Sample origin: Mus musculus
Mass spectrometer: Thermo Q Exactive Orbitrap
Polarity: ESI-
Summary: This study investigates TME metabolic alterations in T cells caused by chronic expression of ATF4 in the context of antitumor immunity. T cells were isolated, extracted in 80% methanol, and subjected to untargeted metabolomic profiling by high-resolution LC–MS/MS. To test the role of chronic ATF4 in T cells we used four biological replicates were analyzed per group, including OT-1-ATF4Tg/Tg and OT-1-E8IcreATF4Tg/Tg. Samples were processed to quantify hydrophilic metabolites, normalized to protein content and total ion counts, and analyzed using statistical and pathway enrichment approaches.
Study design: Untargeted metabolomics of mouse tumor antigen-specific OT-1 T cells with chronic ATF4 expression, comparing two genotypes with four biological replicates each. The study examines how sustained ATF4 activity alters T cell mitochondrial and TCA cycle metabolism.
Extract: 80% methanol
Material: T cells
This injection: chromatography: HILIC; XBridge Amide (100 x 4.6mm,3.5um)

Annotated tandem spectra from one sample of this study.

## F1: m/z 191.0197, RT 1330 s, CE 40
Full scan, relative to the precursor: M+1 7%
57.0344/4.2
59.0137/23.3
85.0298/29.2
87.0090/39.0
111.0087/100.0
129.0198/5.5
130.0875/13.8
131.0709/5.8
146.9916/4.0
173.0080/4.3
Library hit: Citric acid; C6H8O7; [M-H]-; O=C(O)CC(O)(CC(=O)O)C(=O)O.

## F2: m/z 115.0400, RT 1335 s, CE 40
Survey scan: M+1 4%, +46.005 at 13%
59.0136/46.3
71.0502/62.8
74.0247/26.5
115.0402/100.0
Likely formula C5H8O3 ([M-H]-, ion C5H7O3-).
Ranked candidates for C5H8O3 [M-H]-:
  5-oxopentanoate, O=CCCCC(=O)O (0.28)
  3-hydroxypent-3-enoic acid, CC=C(O)CC(=O)O (0.09)
  4-hydroxypent-2-enoic acid, CC(O)C=CC(=O)O (0.03)
  not listed (0.60)

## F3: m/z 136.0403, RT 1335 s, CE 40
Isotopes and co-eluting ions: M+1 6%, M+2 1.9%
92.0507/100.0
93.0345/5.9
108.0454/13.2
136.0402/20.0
Likely formula C7H7NO2 ([M-H]-, ion C7H6NO2-).
Ranked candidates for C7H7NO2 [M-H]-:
  2-Aminobenzoic acid, Nc1ccccc1C(=O)O (0.05)
  N-hydroxy-N-phenylformamide, O=CN(O)c1ccccc1 (0.03)
  4-aminobenzoic acid, Nc1ccc(C(=O)O)cc1 (0.03)
  not listed (0.89)

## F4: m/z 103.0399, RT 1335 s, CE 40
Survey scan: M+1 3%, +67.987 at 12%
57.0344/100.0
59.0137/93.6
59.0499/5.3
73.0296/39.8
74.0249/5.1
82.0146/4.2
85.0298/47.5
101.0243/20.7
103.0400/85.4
The ion is C4H7O3-.

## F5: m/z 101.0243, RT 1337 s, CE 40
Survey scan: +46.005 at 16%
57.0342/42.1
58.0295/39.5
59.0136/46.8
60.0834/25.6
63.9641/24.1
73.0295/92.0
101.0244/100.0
Likely formula C4H6O3 ([M-H]-, ion C4H5O3-).
Ranked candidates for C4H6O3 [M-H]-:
  2-Oxobutyric acid, CCC(=O)C(=O)O (0.35)
  Methylmalonic acid semialdehyde, CC(C=O)C(=O)O (0.06)
  Methyl pyruvate, COC(=O)C(C)=O (0.05)
  3-hydroxybut-2-enoic acid, CC(O)=CC(=O)O (0.04)
  1-hydroxybutane-2,3-dione, CC(=O)C(=O)CO (in silico) (0.03)
  not listed (0.47)

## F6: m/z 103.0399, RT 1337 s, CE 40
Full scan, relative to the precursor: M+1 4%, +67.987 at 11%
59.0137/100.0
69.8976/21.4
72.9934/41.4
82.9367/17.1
The ion is C4H7O3-.

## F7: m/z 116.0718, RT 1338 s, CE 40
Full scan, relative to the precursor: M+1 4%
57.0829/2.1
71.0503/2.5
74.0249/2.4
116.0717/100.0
The ion is C5H10NO2-.

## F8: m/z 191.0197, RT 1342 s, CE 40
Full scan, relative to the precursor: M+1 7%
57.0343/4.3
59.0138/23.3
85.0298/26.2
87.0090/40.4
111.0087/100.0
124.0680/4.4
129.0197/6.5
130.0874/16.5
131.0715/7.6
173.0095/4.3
[M-H]-, C6H8O7, O=C(O)CC(O)(CC(=O)O)C(=O)O, Citric acid [level 2]

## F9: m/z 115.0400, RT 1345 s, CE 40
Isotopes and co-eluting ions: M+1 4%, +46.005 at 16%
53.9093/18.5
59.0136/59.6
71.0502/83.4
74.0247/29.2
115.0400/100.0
Likely formula C5H8O3 ([M-H]-, ion C5H7O3-).
Ranked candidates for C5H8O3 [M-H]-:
  5-oxopentanoate, O=CCCCC(=O)O (0.28)
  3-hydroxypent-3-enoic acid, CC=C(O)CC(=O)O (0.09)
  4-hydroxypent-2-enoic acid, CC(O)C=CC(=O)O (0.03)
  not listed (0.60)

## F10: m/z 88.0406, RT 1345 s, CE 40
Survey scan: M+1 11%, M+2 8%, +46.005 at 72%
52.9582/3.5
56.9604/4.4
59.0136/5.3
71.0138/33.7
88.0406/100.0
The ion is C3H6NO2-.

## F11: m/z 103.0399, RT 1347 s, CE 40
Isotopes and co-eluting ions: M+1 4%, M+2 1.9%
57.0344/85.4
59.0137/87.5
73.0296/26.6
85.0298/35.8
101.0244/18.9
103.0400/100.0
The ion is C4H7O3-.

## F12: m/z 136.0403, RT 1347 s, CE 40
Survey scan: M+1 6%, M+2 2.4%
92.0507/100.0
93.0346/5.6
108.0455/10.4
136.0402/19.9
Likely formula C7H7NO2 ([M-H]-, ion C7H6NO2-).
Ranked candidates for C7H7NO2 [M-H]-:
  2-Aminobenzoic acid, Nc1ccccc1C(=O)O (0.05)
  N-hydroxy-N-phenylformamide, O=CN(O)c1ccccc1 (0.03)
  4-aminobenzoic acid, Nc1ccc(C(=O)O)cc1 (0.03)
  not listed (0.89)

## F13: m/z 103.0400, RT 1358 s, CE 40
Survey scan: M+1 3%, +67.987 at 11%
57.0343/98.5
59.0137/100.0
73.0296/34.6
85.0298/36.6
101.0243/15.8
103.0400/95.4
The ion is C4H7O3-.

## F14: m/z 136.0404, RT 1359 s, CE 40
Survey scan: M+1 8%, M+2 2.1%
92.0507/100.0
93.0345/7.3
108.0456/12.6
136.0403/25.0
Likely formula C7H7NO2 ([M-H]-, ion C7H6NO2-).
Ranked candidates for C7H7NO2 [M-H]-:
  2-Aminobenzoic acid, Nc1ccccc1C(=O)O (0.05)
  N-hydroxy-N-phenylformamide, O=CN(O)c1ccccc1 (0.03)
  4-aminobenzoic acid, Nc1ccc(C(=O)O)cc1 (0.03)
  not listed (0.89)

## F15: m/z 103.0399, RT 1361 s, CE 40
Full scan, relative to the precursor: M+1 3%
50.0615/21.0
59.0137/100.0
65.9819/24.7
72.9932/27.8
The ion is C4H7O3-.

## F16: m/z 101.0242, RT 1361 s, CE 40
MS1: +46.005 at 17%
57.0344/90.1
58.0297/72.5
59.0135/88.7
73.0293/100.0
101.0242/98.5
Likely formula C4H6O3 ([M-H]-, ion C4H5O3-).
Ranked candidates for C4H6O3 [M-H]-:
  2-Oxobutyric acid, CCC(=O)C(=O)O (0.36)
  Methylmalonic acid semialdehyde, CC(C=O)C(=O)O (0.06)
  Methyl pyruvate, COC(=O)C(C)=O (0.05)
  3-hydroxybut-2-enoic acid, CC(O)=CC(=O)O (0.04)
  1-hydroxybutane-2,3-dione, CC(=O)C(=O)CO (in silico) (0.03)
  not listed (0.46)

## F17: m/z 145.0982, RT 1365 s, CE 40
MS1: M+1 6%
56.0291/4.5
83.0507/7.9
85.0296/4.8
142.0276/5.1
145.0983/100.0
The ion is C6H13N2O2-.

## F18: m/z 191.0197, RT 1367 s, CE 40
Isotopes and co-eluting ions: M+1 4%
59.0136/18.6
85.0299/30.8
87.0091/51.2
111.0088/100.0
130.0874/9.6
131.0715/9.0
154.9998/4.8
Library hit: Citric acid; C6H8O7; [M-H]-; O=C(O)CC(O)(CC(=O)O)C(=O)O.

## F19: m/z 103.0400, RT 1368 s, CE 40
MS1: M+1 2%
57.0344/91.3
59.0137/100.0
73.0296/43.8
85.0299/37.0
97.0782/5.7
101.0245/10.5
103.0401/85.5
The ion is C4H7O3-.

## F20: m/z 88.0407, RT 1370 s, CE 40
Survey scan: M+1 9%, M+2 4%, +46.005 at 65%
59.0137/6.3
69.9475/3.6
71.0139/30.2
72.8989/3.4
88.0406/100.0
The ion is C3H6NO2-.

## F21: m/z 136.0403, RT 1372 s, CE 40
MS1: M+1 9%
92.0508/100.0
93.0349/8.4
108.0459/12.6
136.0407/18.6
Likely formula C7H7NO2 ([M-H]-, ion C7H6NO2-).
Ranked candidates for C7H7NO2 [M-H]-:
  2-Aminobenzoic acid, Nc1ccccc1C(=O)O (0.05)
  N-hydroxy-N-phenylformamide, O=CN(O)c1ccccc1 (0.03)
  4-aminobenzoic acid, Nc1ccc(C(=O)O)cc1 (0.03)
  not listed (0.89)

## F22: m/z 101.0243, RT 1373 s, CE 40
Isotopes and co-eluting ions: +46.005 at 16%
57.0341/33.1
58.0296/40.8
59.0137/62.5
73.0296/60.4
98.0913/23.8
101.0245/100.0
Likely formula C4H6O3 ([M-H]-, ion C4H5O3-).
Ranked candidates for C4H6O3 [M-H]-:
  2-Oxobutyric acid, CCC(=O)C(=O)O (0.30)
  not listed (0.70)

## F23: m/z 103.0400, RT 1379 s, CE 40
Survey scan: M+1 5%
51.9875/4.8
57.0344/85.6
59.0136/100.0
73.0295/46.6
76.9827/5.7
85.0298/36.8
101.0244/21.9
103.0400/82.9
The ion is C4H7O3-.

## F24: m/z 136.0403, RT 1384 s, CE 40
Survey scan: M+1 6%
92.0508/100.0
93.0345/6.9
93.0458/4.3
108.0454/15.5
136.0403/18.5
Likely formula C7H7NO2 ([M-H]-, ion C7H6NO2-).
Ranked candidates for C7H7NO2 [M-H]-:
  2-Aminobenzoic acid, Nc1ccccc1C(=O)O (0.05)
  N-hydroxy-N-phenylformamide, O=CN(O)c1ccccc1 (0.03)
  4-aminobenzoic acid, Nc1ccc(C(=O)O)cc1 (0.03)
  not listed (0.89)

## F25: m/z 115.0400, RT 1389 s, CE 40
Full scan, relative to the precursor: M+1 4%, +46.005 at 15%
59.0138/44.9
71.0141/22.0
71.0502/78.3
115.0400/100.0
Likely formula C5H8O3 ([M-H]-, ion C5H7O3-).
Ranked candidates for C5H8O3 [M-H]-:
  5-oxopentanoate, O=CCCCC(=O)O (0.15)
  4-hydroxypent-2-enoic acid, CC(O)C=CC(=O)O (0.03)
  not listed (0.82)

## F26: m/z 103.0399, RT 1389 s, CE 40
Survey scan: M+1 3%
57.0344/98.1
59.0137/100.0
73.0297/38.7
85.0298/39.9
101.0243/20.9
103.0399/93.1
The ion is C4H7O3-.

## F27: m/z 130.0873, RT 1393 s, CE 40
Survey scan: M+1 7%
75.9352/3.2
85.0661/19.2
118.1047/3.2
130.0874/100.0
The ion is C6H12NO2-.

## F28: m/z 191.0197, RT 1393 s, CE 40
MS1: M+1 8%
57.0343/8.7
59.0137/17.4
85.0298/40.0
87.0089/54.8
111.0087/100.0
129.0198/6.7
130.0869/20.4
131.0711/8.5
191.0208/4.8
[M-H]-, C6H8O7, O=C(O)CC(O)(CC(=O)O)C(=O)O, Citric acid [level 2]

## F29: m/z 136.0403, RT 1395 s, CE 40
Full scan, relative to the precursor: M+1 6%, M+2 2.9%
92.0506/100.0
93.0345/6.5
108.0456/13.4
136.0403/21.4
Likely formula C7H7NO2 ([M-H]-, ion C7H6NO2-).
Ranked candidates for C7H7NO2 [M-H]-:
  2-Aminobenzoic acid, Nc1ccccc1C(=O)O (0.05)
  N-hydroxy-N-phenylformamide, O=CN(O)c1ccccc1 (0.03)
  4-aminobenzoic acid, Nc1ccc(C(=O)O)cc1 (0.03)
  not listed (0.89)

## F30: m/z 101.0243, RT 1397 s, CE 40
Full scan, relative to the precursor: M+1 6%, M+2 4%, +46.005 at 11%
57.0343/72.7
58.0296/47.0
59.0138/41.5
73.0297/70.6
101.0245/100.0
Likely formula C4H6O3 ([M-H]-, ion C4H5O3-).
Ranked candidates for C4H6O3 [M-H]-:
  2-Oxobutyric acid, CCC(=O)C(=O)O (0.36)
  Methylmalonic acid semialdehyde, CC(C=O)C(=O)O (0.06)
  Methyl pyruvate, COC(=O)C(C)=O (0.05)
  3-hydroxybut-2-enoic acid, CC(O)=CC(=O)O (0.04)
  1-hydroxybutane-2,3-dione, CC(=O)C(=O)CO (in silico) (0.03)
  not listed (0.46)

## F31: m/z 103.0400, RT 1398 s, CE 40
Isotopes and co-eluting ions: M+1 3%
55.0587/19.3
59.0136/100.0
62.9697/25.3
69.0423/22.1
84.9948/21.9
The ion is C4H7O3-.

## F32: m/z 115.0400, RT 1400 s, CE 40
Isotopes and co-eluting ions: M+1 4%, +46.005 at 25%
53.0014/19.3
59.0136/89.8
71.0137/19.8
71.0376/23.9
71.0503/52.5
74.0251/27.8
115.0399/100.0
Likely formula C5H8O3 ([M-H]-, ion C5H7O3-).
Ranked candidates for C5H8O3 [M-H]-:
  5-oxopentanoate, O=CCCCC(=O)O (0.34)
  not listed (0.66)

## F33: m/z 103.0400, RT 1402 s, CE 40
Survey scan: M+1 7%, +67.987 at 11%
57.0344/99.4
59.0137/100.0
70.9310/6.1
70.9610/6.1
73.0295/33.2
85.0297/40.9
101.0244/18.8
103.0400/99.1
The ion is C4H7O3-.
